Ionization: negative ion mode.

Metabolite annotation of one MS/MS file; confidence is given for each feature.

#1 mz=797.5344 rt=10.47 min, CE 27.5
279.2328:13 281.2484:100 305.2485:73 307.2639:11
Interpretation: Ion C44H78O10P-, likely [M-H]- of C44H79O10P; structure open. Likely class: Glycerophospholipids.
Annotated peaks: 279.2328 = C18H31O2-; 281.2484 = C18H33O2-; 305.2485 = C20H33O2-; 307.2639 = C20H35O2-

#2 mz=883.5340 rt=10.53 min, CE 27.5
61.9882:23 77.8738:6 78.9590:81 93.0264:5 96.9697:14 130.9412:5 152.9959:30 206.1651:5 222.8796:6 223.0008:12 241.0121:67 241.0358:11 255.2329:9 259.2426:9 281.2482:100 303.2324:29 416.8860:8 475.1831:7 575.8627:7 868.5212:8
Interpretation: Fragments are those of a phosphatidylinositol. Mass fits PI 18:1_20:4, C47H81O13P, as [M-H]-.
Annotated peaks: 78.9590 = O3P-; 96.9697 = H2O4P-; 223.0008 = C6H8O7P-; 241.0121 = C6H10O8P-; 241.0358 = C10H9O7-; 259.2426 = C19H31-; 281.2482 = C18H33O2-; 303.2324 = C20H31O2-

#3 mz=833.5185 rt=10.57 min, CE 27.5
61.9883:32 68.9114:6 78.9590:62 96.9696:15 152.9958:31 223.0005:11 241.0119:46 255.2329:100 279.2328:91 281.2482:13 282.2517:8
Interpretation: PI 16:0_18:2, C43H79O13P, [M-H]-; phosphatidylinositol by its class-specific fragments.
Annotated peaks: 78.9590 = O3P-; 96.9696 = H2O4P-; 223.0005 = C6H8O7P-; 241.0119 = C6H10O8P-; 279.2328 = C18H31O2-; 281.2482 = C18H33O2-

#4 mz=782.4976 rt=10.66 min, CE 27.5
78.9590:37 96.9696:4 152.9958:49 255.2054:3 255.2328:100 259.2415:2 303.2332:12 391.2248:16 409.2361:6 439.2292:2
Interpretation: Ion C42H73NO10P-, likely [M-H]- of C42H74NO10P; structure open. Likely class: Glycerophospholipids.
Annotated peaks: 78.9590 = O3P-; 303.2332 = C20H31O2-; 391.2248 = C19H36O6P-; 409.2361 = C19H38O7P-

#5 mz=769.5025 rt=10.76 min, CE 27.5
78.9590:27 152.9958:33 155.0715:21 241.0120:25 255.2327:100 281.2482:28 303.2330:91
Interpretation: Lipid: PG 16:0_20:4 (C42H75O10P, [M-H]-).
Annotated peaks: 78.9590 = O3P-; 155.0715 = C8H11O3-; 241.0120 = C6H10O8P-; 281.2482 = C18H33O2-; 303.2330 = C20H31O2-

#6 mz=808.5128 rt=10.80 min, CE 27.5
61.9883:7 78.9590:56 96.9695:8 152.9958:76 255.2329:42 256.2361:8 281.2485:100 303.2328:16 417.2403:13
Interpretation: Ion C44H75NO10P-, likely [M-H]- of C44H76NO10P; structure open. Likely class: Glycerophospholipids.
Annotated peaks: 78.9590 = O3P-; 96.9695 = H2O4P-; 281.2485 = C18H33O2-; 303.2328 = C20H31O2-; 417.2403 = C21H38O6P-

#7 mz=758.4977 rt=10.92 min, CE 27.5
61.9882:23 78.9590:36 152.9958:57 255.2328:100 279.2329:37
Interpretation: Ion formula C40H73NO10P-; adduct and structure open. Likely class: Glycerophospholipids.
Annotated peaks: 78.9590 = O3P-; 279.2329 = C18H31O2-

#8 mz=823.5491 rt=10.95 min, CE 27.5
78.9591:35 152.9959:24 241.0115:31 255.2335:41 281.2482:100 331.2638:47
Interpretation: PG 18:1_22:4, C46H81O10P, [M-H]-; phosphatidylglycerol (or its isomer BMP) by its class-specific fragments.
Annotated peaks: 78.9591 = O3P-; 241.0115 = C6H10O8P-; 281.2482 = C18H33O2-; 331.2638 = C22H35O2-

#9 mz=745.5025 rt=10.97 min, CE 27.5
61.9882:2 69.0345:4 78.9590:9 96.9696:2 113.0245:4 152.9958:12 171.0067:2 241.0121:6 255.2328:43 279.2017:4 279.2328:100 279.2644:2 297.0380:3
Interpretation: Fragments are those of a phosphatidylglycerol (or its isomer BMP). Mass fits PG 16:0_18:2, C40H75O10P, as [M-H]-.
Annotated peaks: 69.0345 = C4H5O-; 78.9590 = O3P-; 241.0121 = C6H10O8P-; 279.2328 = C18H31O2-

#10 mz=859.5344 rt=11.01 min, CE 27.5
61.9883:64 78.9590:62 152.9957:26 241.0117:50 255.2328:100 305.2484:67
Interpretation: Lipid: PI 16:0_20:3 (C45H81O13P, [M-H]-). Chain lengths come from the fragments; sn-positions and double-bond positions are open.
Annotated peaks: 78.9590 = O3P-; 241.0117 = C6H10O8P-; 305.2484 = C20H33O2-

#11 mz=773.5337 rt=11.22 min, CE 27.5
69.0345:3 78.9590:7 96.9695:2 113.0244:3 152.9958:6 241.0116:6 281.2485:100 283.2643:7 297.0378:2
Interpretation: [M-H]- of PG 18:1_18:1, C42H79O10P (rule-based lipid annotation).
Annotated peaks: 78.9590 = O3P-; 241.0116 = C6H10O8P-; 281.2485 = C18H33O2-; 283.2643 = C18H35O2-

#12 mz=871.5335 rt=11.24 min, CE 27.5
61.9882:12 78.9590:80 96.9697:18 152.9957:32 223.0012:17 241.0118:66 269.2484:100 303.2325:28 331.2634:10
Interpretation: PI 17:0_20:4, C46H81O13P, [M-H]-; phosphatidylinositol by its class-specific fragments.
Annotated peaks: 78.9590 = O3P-; 96.9697 = H2O4P-; 223.0012 = C6H8O7P-; 241.0118 = C6H10O8P-; 269.2484 = C17H33O2-; 303.2325 = C20H31O2-; 331.2634 = C22H35O2-
